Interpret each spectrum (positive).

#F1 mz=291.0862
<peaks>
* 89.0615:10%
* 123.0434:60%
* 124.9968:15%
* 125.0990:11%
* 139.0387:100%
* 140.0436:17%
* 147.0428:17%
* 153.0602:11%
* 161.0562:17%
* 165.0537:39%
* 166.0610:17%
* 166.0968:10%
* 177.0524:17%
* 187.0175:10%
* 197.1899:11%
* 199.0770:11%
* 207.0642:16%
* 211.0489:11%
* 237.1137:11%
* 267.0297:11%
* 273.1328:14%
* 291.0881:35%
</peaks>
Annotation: Composition C15H15O6+; not identified further. Likely class: Flavonoids. (p = 1.00). Retention 143 s.
Chance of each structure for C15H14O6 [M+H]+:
- 0.24 epicatechin, Oc1cc(O)c2c(c1)OC(c1ccc(O)c(O)c1)C(O)C2
- 0.05 3`,4,4`,5,7-Pentahydroxyflavan, Oc1cc(O)c2c(c1)OC(c1ccc(O)c(O)c1)CC2O
- 0.04 2-(2,3-dihydroxyphenyl)-3,4-dihydro-2H-chromene-3,5,7-triol, Oc1cc(O)c2c(c1)OC(c1cccc(O)c1O)C(O)C2
- 0.67 something else

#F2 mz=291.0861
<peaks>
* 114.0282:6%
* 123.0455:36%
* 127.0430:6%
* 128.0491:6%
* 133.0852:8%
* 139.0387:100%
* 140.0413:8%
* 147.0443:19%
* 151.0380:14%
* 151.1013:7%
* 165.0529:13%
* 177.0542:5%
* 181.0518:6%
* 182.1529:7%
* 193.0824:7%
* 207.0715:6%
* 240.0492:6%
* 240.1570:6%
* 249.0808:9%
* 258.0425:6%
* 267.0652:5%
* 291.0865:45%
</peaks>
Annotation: Composition C15H15O6+; not identified further. Likely class: Flavonoids. (p = 1.00). Retention 145 s.
Chance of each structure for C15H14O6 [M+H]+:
- 0.24 epicatechin, Oc1cc(O)c2c(c1)OC(c1ccc(O)c(O)c1)C(O)C2
- 0.07 3`,4,4`,5,7-Pentahydroxyflavan, Oc1cc(O)c2c(c1)OC(c1ccc(O)c(O)c1)CC2O
- 0.69 something else

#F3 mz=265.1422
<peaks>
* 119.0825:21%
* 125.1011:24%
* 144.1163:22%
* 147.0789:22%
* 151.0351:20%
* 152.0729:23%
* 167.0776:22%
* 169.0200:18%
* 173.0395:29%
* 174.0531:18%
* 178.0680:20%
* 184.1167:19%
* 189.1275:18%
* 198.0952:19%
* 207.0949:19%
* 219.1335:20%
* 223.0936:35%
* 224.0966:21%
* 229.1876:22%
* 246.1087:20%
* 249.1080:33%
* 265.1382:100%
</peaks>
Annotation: Unassigned. Retention 151 s.

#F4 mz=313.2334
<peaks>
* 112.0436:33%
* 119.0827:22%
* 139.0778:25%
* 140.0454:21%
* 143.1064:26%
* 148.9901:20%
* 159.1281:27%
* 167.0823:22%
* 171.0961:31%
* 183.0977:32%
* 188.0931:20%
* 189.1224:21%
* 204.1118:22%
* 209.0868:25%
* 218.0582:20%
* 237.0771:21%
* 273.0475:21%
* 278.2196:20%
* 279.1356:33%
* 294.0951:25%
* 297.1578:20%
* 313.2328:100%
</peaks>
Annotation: Unknown. Retention 154 s.

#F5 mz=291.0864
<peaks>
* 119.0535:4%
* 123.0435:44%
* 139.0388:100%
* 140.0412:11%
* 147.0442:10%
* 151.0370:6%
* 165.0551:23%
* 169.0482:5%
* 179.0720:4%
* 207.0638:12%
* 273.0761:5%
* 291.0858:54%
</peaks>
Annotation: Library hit: epicatechin; C15H14O6; [M+H]+; Oc1cc(O)c2c(c1)OC(c1ccc(O)c(O)c1)C(O)C2. The spectrum does not separate it from 3`,4,4`,5,7-Pentahydroxyflavan (Oc1cc(O)c2c(c1)OC(c1ccc(O)c(O)c1)CC2O). (Flavonoids). Retention 159 s.

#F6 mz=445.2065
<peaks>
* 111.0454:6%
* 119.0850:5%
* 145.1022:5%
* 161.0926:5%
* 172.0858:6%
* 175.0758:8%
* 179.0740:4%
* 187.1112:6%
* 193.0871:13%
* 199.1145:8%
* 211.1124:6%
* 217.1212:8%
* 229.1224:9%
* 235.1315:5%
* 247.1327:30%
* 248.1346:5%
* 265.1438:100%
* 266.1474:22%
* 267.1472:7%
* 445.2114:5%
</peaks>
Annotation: C21H32O10, [M+H]+: CC(C=CC1(O)C2(C)COC1(C)CC(OC1OC(CO)C(O)C(O)C1O)C2)=CC(=O)O or an isomer (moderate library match). Retention 183 s.

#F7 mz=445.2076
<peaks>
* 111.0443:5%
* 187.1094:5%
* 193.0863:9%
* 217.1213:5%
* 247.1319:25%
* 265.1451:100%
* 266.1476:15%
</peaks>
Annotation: C21H32O10, [M+H]+: CC(C=CC1(O)C2(C)COC1(C)CC(OC1OC(CO)C(O)C(O)C1O)C2)=CC(=O)O or an isomer (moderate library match). Retention 185 s.

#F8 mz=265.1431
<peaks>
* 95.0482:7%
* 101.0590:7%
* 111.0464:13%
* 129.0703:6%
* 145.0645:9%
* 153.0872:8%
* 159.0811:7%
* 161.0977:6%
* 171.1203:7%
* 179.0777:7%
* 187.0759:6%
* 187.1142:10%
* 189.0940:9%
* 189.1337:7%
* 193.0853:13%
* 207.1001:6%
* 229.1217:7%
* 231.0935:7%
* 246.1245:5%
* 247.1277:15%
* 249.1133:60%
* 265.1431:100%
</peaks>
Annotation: Composition C15H21O4+; not identified further. (p = 0.96). Retention 188 s.
Chance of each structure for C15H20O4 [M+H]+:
- 0.13 Coronopilin, C=C1C(=O)OC2C1CCC(C)C1(O)CCC(=O)C21C
- 0.09 Michelenolide, C=C1C(=O)OC2C1CCC1(C)OC1CCC1(C)OC21
- 0.78 something else

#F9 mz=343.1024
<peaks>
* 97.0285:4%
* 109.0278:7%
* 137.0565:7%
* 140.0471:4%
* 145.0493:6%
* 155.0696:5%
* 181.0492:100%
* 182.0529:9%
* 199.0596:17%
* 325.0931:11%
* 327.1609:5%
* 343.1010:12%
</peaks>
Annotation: Composition C15H19O9+; not identified further. (p = 0.99). Retention 205 s.

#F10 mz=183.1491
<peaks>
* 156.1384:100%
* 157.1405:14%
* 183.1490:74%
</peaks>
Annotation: C10H19N2O+; most likely C10H18N2O as [M+H]+. No structure assigned. (p = 0.98). Retention 211 s.

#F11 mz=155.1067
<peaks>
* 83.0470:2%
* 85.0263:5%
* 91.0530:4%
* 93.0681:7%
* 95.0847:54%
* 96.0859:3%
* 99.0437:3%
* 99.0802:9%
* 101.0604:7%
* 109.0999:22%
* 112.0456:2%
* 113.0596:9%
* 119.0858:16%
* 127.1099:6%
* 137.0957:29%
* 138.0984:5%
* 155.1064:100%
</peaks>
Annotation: C9H15O2+; most likely C9H14O2 as [M+H]+. No structure assigned. (p = 0.90). Retention 239 s.
Chance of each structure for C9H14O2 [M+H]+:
- 0.14 5-pent-1-enyloxolan-2-one, CCCC=CC1CCC(=O)O1
- 0.04 5-(3-methylbut-1-enyl)oxolan-2-one, CC(C)C=CC1CCC(=O)O1
- 0.82 something else

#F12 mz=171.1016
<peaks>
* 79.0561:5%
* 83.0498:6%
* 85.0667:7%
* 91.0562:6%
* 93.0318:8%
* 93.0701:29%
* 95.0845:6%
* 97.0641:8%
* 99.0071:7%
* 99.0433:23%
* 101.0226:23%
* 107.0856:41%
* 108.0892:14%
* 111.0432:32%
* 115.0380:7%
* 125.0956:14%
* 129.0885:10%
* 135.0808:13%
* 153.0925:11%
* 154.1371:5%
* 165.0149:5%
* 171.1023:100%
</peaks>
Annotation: Composition C9H15O3+; not identified further. (p = 1.00). Retention 261 s.

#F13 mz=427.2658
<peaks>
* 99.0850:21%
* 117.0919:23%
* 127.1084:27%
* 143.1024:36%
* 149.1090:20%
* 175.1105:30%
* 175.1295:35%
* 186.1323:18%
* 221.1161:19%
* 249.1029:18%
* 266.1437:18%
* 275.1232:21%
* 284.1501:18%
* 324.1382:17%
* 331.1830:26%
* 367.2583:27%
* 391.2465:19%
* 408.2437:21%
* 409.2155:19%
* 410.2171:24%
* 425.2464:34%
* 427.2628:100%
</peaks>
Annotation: No annotation. Retention 263 s.

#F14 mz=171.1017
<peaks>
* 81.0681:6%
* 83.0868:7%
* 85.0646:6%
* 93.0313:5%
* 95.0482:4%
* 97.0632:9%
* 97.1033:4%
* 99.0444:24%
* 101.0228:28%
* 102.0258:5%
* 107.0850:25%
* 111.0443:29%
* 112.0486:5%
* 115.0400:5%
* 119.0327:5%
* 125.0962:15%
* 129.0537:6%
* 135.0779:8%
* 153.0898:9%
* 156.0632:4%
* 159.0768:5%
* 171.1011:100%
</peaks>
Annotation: C9H15O3+; most likely C9H14O3 as [M+H]+. No structure assigned. (p = 0.92). Retention 264 s.

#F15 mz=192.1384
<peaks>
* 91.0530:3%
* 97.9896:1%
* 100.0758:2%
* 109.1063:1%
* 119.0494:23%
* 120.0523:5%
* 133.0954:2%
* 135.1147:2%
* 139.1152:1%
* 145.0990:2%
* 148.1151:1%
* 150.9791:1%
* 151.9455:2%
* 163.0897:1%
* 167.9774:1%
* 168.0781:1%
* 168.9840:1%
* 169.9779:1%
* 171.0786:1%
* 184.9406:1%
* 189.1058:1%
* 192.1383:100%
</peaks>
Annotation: Composition C12H18NO+; not identified further. Likely class: Benzene and substituted derivatives. (p = 1.00). Retention 276 s.

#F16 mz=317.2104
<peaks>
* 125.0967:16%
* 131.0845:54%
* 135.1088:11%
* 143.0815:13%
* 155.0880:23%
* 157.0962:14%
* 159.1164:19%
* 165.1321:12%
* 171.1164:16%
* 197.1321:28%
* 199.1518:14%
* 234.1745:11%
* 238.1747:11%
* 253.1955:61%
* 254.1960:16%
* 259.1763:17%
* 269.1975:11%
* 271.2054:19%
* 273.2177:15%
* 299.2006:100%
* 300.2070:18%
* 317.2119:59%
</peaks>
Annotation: Composition C20H29O3+; not identified further. (p = 1.00). Retention 285 s.
Chance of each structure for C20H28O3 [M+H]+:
- 0.09 CC(C)(O)c1ccc2c(c1)CCC1C(C)(C(=O)O)CCCC21C
- 0.04 CC(C)c1ccc2c(c1)C(O)CC1C(C)(C(=O)O)CCCC21C
- 0.87 something else

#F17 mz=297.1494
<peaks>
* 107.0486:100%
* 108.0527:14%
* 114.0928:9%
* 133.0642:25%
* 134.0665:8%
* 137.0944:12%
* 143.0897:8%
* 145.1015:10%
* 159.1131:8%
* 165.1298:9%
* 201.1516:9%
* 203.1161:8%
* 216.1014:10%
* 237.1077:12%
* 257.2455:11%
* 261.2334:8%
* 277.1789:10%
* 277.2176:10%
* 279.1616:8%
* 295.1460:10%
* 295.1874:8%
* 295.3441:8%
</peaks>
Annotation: Composition C19H21O3+; not identified further. (p = 0.99). Retention 288 s.
Chance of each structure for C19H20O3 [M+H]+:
- 0.18 Platyphyllenone, O=C(C=CCCc1ccc(O)cc1)CCc1ccc(O)cc1
- 0.82 something else

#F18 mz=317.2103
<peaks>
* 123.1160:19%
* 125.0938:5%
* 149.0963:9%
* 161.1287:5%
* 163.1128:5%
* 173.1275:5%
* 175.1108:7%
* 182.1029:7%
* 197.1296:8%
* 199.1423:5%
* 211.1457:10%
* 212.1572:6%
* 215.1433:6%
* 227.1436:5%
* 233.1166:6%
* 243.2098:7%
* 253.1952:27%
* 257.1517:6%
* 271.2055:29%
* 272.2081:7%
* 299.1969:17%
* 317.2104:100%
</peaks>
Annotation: Composition C20H29O3+; not identified further. Likely class: Prenol lipids. (p = 0.98). Retention 293 s.

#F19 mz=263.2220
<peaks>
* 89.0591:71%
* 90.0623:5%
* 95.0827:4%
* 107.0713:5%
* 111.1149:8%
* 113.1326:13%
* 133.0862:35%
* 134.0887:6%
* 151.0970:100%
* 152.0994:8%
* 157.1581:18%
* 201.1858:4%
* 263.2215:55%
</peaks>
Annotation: C14H31O4+; most likely C14H30O4 as [M+H]+. No structure assigned. Likely class: Organooxygen compounds. (p = 0.97). Retention 326 s.
Chance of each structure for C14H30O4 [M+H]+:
- 0.50 2-[2-(2-octoxyethoxy)ethoxy]ethanol, CCCCCCCCOCCOCCOCCO
- 0.04 2-[2-[2-(2-ethylhexoxy)ethoxy]ethoxy]ethanol, CCCCC(CC)COCCOCCOCCO
- 0.46 something else

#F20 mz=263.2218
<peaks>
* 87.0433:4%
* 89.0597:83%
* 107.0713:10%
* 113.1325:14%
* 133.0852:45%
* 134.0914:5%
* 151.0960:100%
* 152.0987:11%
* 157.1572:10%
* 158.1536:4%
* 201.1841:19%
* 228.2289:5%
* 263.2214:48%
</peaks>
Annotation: C14H31O4+; most likely C14H30O4 as [M+H]+. No structure assigned. (p = 0.97). Retention 329 s.
Chance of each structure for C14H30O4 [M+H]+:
- 0.50 2-[2-(2-octoxyethoxy)ethoxy]ethanol, CCCCCCCCOCCOCCOCCO
- 0.04 2-[2-[2-(2-ethylhexoxy)ethoxy]ethoxy]ethanol, CCCCC(CC)COCCOCCOCCO
- 0.46 something else

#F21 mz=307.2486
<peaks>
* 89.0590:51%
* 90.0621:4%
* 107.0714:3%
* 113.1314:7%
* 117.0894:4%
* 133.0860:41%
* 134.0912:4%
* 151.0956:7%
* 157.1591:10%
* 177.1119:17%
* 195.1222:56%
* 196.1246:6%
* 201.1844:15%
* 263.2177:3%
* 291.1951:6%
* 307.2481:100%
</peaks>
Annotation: Composition C16H35O5+; not identified further. Likely class: Organooxygen compounds. (p = 1.00). Retention 332 s.

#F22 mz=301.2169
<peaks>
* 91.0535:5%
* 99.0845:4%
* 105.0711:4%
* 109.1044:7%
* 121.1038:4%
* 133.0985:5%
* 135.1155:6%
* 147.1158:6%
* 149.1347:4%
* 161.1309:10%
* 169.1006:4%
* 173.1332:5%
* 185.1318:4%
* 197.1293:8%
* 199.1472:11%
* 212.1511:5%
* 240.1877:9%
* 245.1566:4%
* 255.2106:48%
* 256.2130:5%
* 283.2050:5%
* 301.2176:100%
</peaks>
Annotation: Composition C20H29O2+; not identified further. (p = 1.00). Retention 337 s.

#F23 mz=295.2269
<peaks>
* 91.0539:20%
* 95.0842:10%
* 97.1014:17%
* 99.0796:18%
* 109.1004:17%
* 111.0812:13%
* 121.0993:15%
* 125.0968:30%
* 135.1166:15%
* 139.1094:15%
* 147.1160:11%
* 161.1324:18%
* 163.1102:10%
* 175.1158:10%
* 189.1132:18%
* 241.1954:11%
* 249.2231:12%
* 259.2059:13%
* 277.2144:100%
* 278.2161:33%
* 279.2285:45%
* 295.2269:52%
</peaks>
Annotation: Composition C18H31O3+; not identified further. (p = 1.00). Retention 338 s.

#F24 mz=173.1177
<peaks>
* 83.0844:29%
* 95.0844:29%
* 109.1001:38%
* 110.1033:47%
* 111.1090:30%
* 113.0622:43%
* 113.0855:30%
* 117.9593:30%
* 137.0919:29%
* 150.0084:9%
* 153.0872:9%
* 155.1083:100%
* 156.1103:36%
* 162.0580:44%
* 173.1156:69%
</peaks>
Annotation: Unknown. Retention 346 s.

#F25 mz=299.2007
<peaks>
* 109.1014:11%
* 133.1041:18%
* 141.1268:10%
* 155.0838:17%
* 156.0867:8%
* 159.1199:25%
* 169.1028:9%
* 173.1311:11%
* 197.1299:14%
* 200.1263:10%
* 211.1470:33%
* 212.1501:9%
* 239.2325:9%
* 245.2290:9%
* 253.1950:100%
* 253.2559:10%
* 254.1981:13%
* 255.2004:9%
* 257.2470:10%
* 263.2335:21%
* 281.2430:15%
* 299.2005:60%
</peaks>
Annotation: Composition C20H27O2+; not identified further. (p = 0.99). Retention 356 s.
Chance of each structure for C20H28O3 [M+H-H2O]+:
- 0.21 CC(C)c1ccc2c(c1)C(O)CC1C(C)(C(=O)O)CCCC21C
- 0.79 something else

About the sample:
Listed for the study as a whole: Homo sapiens, environmental samples
Mass spectrometer: maXis
Preparation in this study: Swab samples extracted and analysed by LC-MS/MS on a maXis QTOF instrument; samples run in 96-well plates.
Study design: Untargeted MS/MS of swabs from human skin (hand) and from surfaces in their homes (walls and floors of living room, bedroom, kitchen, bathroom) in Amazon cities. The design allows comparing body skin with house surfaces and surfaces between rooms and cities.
Material: house wall surface
Dataset: Amazon skin and environmental samples
Repository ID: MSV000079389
